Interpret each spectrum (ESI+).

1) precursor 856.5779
856.5783; 999 C48H84NNaO8P+ (precursor)
834.5961; 15
798.5949; 136
797.5066; 165 C45H75NaO8P+ (loss of C3H9N)
673.5122; 146
651.5328; 17
184.0737; 21
Call: Likely formula C48H84NO8P ([M+Na]+, ion C48H84NNaO8P+). tR 6.9 min.

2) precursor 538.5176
538.5188; 142 C34H68NO3+ (precursor)
520.5074; 999 C34H66NO2+ (loss of H2O)
505.1042; 80
502.4976; 94 C34H64NO+ (loss of 2 H2O)
283.0484; 103
282.2780; 85 C18H36NO+
281.0506; 83
264.2677; 645 C18H34N+
252.2675; 62 C17H34N+
236.2372; 115 C16H30N+
Call: Lipid: Cer 18:1;O2/16:0 (C34H67NO3, [M+H]+). tR 6.9 min.

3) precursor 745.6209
745.6157; 999 C42H86N2O6P+ (precursor)
743.2264; 10
727.6060; 16
604.5352; 197
603.5326; 14
184.0734; 473 C5H15NO4P+
Call: SM 37:1;O2, C42H85N2O6P, [M+H]+; sphingomyelin by its class-specific fragments. tR 7.0 min.

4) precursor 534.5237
534.5237; 859 C35H68NO2+ (precursor)
516.5121; 133 C35H66NO+ (loss of H2O)
504.5125; 41 C34H66NO+ (loss of CH2O)
282.2798; 165 C18H36NO+
270.2788; 24
264.2686; 999 C18H34N+
252.2680; 112 C17H34N+
Call: Composition C35H68NO2+; not identified further. Class: Sphingolipids. tR 7.2 min.

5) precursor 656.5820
656.5797; 300 C39H78NO6+ (precursor)
639.5603; 89 C39H75O6+ (loss of NH3)
621.5462; 999 C39H73O5+ (loss of H2O + NH3)
574.5129; 47
355.2853; 183 C21H39O4+
341.3041; 249 C21H41O3+
281.2459; 30
Call: Tentative composition C39H78NO6+. tR 7.2 min.

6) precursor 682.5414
682.5386; 999 C43H72NO5+ (precursor)
665.5561; 26
665.5139; 235 C43H69O5+ (loss of NH3)
647.5007; 302 C43H67O4+ (loss of H2O + NH3)
385.2731; 142 C25H37O3+
337.2741; 892 C21H37O3+
311.2364; 93 C22H31O+
293.2264; 53 C22H29+
269.2256; 23
263.2433; 20
Call: diacylglycerol; DG 18:2_22:6; C43H68O5; [M+NH4]+. tR 7.2 min.

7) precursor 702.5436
702.5398; 999 C39H77NO7P+ (precursor)
561.5229; 148 C37H69O3+
462.2986; 40 C23H45NO6P+
390.2769; 92 C20H41NO4P+
364.2607; 177 C18H39NO4P+
339.2896; 403 C21H39O3+
313.2738; 141 C19H37O3+
311.2584; 14
279.2674; 18 C19H35O+
266.2835; 21 C18H36N+
Call: Likely formula C39H76NO7P ([M+H]+, ion C39H77NO7P+). Class: Glycerophospholipids. tR 7.2 min.

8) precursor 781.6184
781.6186; 999 C43H87N2NaO6P+ (precursor)
722.5450; 269 C40H78NNaO6P+ (loss of C3H9N)
640.5682; 6
598.5527; 146
184.0746; 7
Call: Likely formula C43H87N2O6P ([M+Na]+, ion C43H87N2NaO6P+). Class: Sphingolipids. tR 7.3 min.

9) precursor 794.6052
794.6028; 999 C46H85NO7P+ (precursor)
792.0508; 6
735.5265; 7
653.5496; 108
526.3282; 8 C28H49NO6P+
184.0738; 201 C5H15NO4P+
Call: Lipid: PC O-38:5 (C46H84NO7P, [M+H]+). tR 7.3 min.

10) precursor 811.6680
811.6623; 999 C47H92N2O6P+ (precursor)
809.0577; 73
793.6561; 123 C47H90N2O5P+ (loss of H2O)
184.9629; 20
184.0735; 606 C5H15NO4P+
125.0007; 46 C2H6O4P+
86.0982; 19
Call: SM 42:3;O2, C47H91N2O6P, [M+H]+; sphingomyelin by its class-specific fragments. tR 7.4 min.

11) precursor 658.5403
658.5394; 999 C41H72NO5+ (precursor)
641.5155; 432 C41H69O5+ (loss of NH3)
623.5488; 99
623.5003; 458
605.5389; 136 C38H71NO4+•
359.2581; 135 C23H35O3+
339.2906; 793 C21H39O3+
337.2744; 167 C21H37O3+
285.2220; 107 C20H29O+
267.2088; 99
Call: Tentative composition C41H72NO5+. tR 7.4 min.

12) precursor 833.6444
833.6498; 999 C47H91N2NaO6P+ (precursor)
830.9832; 6
775.6483; 56
774.5751; 200 C44H82NNaO6P+ (loss of C3H9N)
650.5833; 121
185.0769; 7
184.0737; 28
Call: [M+Na]+ of SM 42:3;O2, C47H91N2O6P. tR 7.5 min.

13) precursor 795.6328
795.6312; 999 C44H89N2NaO6P+ (precursor)
793.0699; 7
736.5588; 246 C41H80NNaO6P+ (loss of C3H9N)
612.5659; 129
184.0729; 14
Call: Likely formula C44H89N2O6P ([M+Na]+, ion C44H89N2NaO6P+). Class: Sphingolipids. tR 7.6 min.

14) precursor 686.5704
686.5676; 904 C43H76NO5+ (precursor)
669.5427; 315 C43H73O5+ (loss of NH3)
651.5353; 263 C43H71O4+ (loss of H2O + NH3)
387.2881; 155 C25H39O3+
339.2881; 999 C21H39O3+
313.2503; 121
295.2414; 82 C22H31+
265.2461; 23
Call: Head-group and chain ions give diacylglycerol: DG 18:1_22:5, C43H72O5, [M+NH4]+. Chain lengths come from the fragments; sn-positions and double-bond positions are open. tR 7.9 min.

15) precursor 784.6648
784.6581; 379
766.6526; 999 C46H88NO7+ (loss of H2O)
622.6116; 67 C40H80NO3+
604.6014; 483 C40H78NO2+
588.6052; 28
586.5908; 124 C40H76NO+
282.2786; 24
264.2681; 221 C18H34N+
236.2374; 36
184.0730; 88
Call: Likely formula C46H89NO8 ([M+H]+, ion C46H90NO8+). tR 8.0 min.

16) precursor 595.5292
595.5306; 566 C37H71O5+ (precursor)
577.5684; 710
577.5193; 999 C37H69O4+ (loss of H2O)
559.5676; 89
339.2882; 579 C21H39O3+
313.2726; 698 C19H37O3+
283.2803; 48
265.2732; 246
264.2677; 197
239.2359; 38
Call: Likely formula C37H70O5 ([M+H]+, ion C37H71O5+). Class: Glycerolipids. tR 8.0 min.

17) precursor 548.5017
548.5042; 546 C35H66NO3+ (precursor)
531.4783; 187 C35H63O3+ (loss of NH3)
475.4155; 952 C31H55O3+ (loss of C4H11N)
419.3527; 999 C27H47O3+
219.1743; 61 C15H23O+
205.1225; 54 C13H17O2+
167.0708; 323 C9H11O3+
163.1122; 102 C11H15O+
149.0605; 584 C9H9O2+
107.0504; 215 C7H7O+
Call: Composition C35H66NO3+; not identified further. Class: Fatty Acyls. tR 8.2 min.

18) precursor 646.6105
646.6112; 288 C42H80NO3+ (precursor)
628.6003; 999 C42H78NO2+ (loss of H2O)
610.5897; 92 C42H76NO+ (loss of 2 H2O)
280.2618; 40
264.2679; 151 C18H34N+
262.2513; 276
250.2535; 22
Call: Composition C42H80NO3+; not identified further. Class: Sphingolipids. tR 8.2 min.

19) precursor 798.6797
798.6747; 609 C47H92NO8+ (precursor)
780.6698; 999 C47H90NO7+ (loss of H2O)
636.6262; 63 C41H82NO3+
618.6164; 458 C41H80NO2+
600.6060; 123 C41H78NO+
282.2784; 20
264.2687; 209 C18H34N+
250.2523; 31
184.0738; 24
Call: Formula C47H91NO8 ([M+H]+), rings plus double bonds: 3. No structure assigned. tR 8.3 min.

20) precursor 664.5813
664.5904; 857 C41H78NO5+ (precursor)
647.5538; 215
646.6107; 623
629.5483; 999 C41H73O4+ (loss of H2O + NH3)
628.6017; 164
367.3223; 170 C23H43O3+
365.3054; 171 C23H41O3+
339.2914; 282 C21H39O3+
337.2752; 131 C21H37O3+
264.2687; 172 C18H34N+
Call: Tentative composition C41H78NO5+. tR 8.3 min.

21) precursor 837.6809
837.6790; 999 C47H95N2NaO6P+ (precursor)
834.9890; 7
778.6063; 229 C44H86NNaO6P+ (loss of C3H9N)
654.6131; 108
Call: [M+Na]+ of SM 42:1;O2, C47H95N2O6P. tR 8.4 min.

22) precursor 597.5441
579.5327; 999 C37H71O4+ (loss of H2O)
341.3044; 148 C21H41O3+
313.2730; 125 C19H37O3+
Call: Likely formula C37H72O5 ([M+H]+, ion C37H73O5+). Class: Glycerolipids. tR 8.4 min.

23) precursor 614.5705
614.5684; 76 C37H76NO5+ (precursor)
597.5432; 62 C37H73O5+ (loss of NH3)
581.4769; 36
581.1113; 73
580.5460; 36
579.5312; 999
577.6777; 40
341.3043; 504 C21H41O3+
313.2732; 487 C19H37O3+
239.2372; 41 C16H31O+
Call: DG 16:0_18:0, C37H72O5, [M+NH4]+; diacylglycerol by its class-specific fragments. tR 8.5 min.

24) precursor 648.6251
648.6265; 234 C42H82NO3+ (precursor)
630.6177; 999 C42H80NO2+ (loss of H2O)
612.6077; 158 C42H78NO+ (loss of 2 H2O)
600.6063; 43 C41H78NO+ (loss of CH4O2)
282.2802; 95 C18H36NO+
264.2699; 528 C18H34N+
252.2698; 58 C17H34N+
Call: ceramide; Cer 18:1;O2/24:1; C42H81NO3; [M+H]+. tR 8.5 min.

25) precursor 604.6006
604.6024; 999 C40H78NO2+ (precursor)
586.5910; 85 C40H76NO+ (loss of H2O)
411.0480; 29
282.2804; 49 C18H36NO+
264.2687; 308 C18H34N+
254.2477; 27 C16H32NO+
252.2704; 25 C17H34N+
250.2554; 31 C17H32N+
236.2375; 169 C16H30N+
217.0174; 31
Call: Composition C40H78NO2+; not identified further. tR 8.6 min.

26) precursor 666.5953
649.5689; 75
648.6269; 171
631.5646; 999 C41H75O4+ (loss of H2O + NH3)
630.6115; 44
369.3457; 82
367.3199; 276 C23H43O3+
341.3032; 24
339.2901; 294 C21H39O3+
337.2755; 32
59.0627; 23
Call: Likely formula C41H76O5 ([M+NH4]+, ion C41H80NO5+). Class: Glycerolipids. tR 8.6 min.

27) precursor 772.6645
755.6376; 248 C45H87O8+ (loss of NH3)
737.6275; 741 C45H85O7+ (loss of H2O + NH3)
712.5091; 98
607.5642; 292 C39H75O4+
471.3692; 139 C27H51O6+
453.3528; 137
397.3299; 999 C24H45O4+
359.3125; 118
341.3033; 882
184.0736; 183 C9H12O4+•
Call: Likely formula C45H86O8 ([M+NH4]+, ion C45H90NO8+). Class: Glycerolipids. tR 8.7 min.

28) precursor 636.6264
636.6256; 225 C41H82NO3+ (precursor)
618.6185; 999 C41H80NO2+ (loss of H2O)
600.6072; 99 C41H78NO+ (loss of 2 H2O)
588.6065; 25
282.2806; 54 C18H36NO+
278.2848; 117 C19H36N+
264.2693; 372 C18H34N+
252.2693; 33
Call: Fragments are those of a ceramide. Mass fits Cer 41:1;O2, C41H81NO3, as [M+H]+. tR 8.7 min.

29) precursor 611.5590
593.5529; 999 C38H73O4+ (loss of H2O)
341.3033; 97
327.2885; 130 C20H39O3+
Call: Tentative composition C38H75O5+. tR 8.7 min.

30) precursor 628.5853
628.5859; 90 C38H78NO5+ (precursor)
611.5590; 23
593.5493; 999 C38H73O4+ (loss of H2O + NH3)
341.3057; 110 C21H41O3+
327.2898; 102 C20H39O3+
Call: Likely formula C38H74O5 ([M+NH4]+, ion C38H78NO5+). tR 8.7 min.

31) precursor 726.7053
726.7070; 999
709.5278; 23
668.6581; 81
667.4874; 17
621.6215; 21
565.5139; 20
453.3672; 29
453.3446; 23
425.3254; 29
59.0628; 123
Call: Unassigned. tR 8.8 min.

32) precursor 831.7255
831.7194; 999
813.7031; 8
771.5405; 10
619.6294; 9
196.0387; 24
195.0366; 189
186.0772; 10
185.0773; 35
184.0735; 179 C5H15NO4P+
116.9674; 11
Call: [M+H]+ of SM 43:0;O2, C48H99N2O6P (rule-based lipid annotation). tR 8.8 min.

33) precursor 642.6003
642.6006; 108 C39H80NO5+ (precursor)
625.5757; 88 C39H77O5+ (loss of NH3)
609.5552; 39
609.1813; 83
608.9706; 40
607.5634; 999 C39H75O4+ (loss of H2O + NH3)
605.6208; 42
341.3046; 778 C21H41O3+
285.2796; 53 C18H37O2+
267.2690; 75 C18H35O+
Call: Lipid: DG 18:0_18:0 (C39H76O5, [M+NH4]+). tR 8.9 min.

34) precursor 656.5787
656.5818; 999 C39H78NO6+ (precursor)
607.5624; 197
579.5333; 131 C37H71O4+ (loss of C2H7NO2)
551.5035; 375 C35H67O4+
523.4690; 85
439.3754; 82
411.3459; 98 C25H47O4+
383.3164; 749 C23H43O4+
355.2851; 253 C21H39O4+
341.3049; 167 C21H41O3+
Call: [M+NH4]+ of TG 36:0, C39H74O6 (rule-based lipid annotation). Sum composition; the individual chains are not resolved. tR 8.9 min.

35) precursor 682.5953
682.5945; 999 C41H80NO6+ (precursor)
664.6576; 164
577.5191; 326 C37H69O4+
549.4868; 53 C35H65O4+
437.3606; 63 C27H49O4+
411.3471; 50 C25H47O4+
409.3309; 332 C25H45O4+
385.3397; 66
383.3166; 398 C23H43O4+
381.2984; 68 C23H41O4+
Call: Level 3: TG 38:1 | C41H76O6 | [M+NH4]+. tR 8.9 min.

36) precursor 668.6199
668.6210; 225 C41H82NO5+ (precursor)
651.5897; 31
650.6638; 74
633.5795; 999 C41H77O4+ (loss of H2O + NH3)
369.3360; 102 C23H45O3+
339.2891; 74 C21H39O3+
Call: Likely formula C41H78O5 ([M+NH4]+, ion C41H82NO5+). Class: Glycerolipids. tR 9.1 min.

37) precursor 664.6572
664.6609; 215 C43H86NO3+ (precursor)
646.6501; 999 C43H84NO2+ (loss of H2O)
628.6389; 111 C43H82NO+ (loss of 2 H2O)
616.6395; 28
282.2787; 52 C18H36NO+
278.2852; 116 C19H36N+
264.2695; 332 C18H34N+
252.2689; 30
Call: Fragments are those of a ceramide. Mass fits Cer 43:1;O2, C43H85NO3, as [M+H]+. tR 9.2 min.

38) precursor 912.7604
895.7378; 999 C57H99O7+ (loss of NH3)
639.4886; 123 C40H65NO5+•
625.5257; 224
621.5045; 204
615.4962; 475 C39H67O5+
613.4798; 470
601.5183; 281 C39H69O4+
599.5068; 177 C39H67O4+
591.4980; 550 C37H67O5+
567.4438; 230 C37H59O4+
Call: Composition C57H102NO7+; not identified further. Class: Glycerolipids. tR 9.3 min.

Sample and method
Source: Homo sapiens
This injection: method: positive mode QTOF; material: fasted plasma; clinical group: healthy control
Title: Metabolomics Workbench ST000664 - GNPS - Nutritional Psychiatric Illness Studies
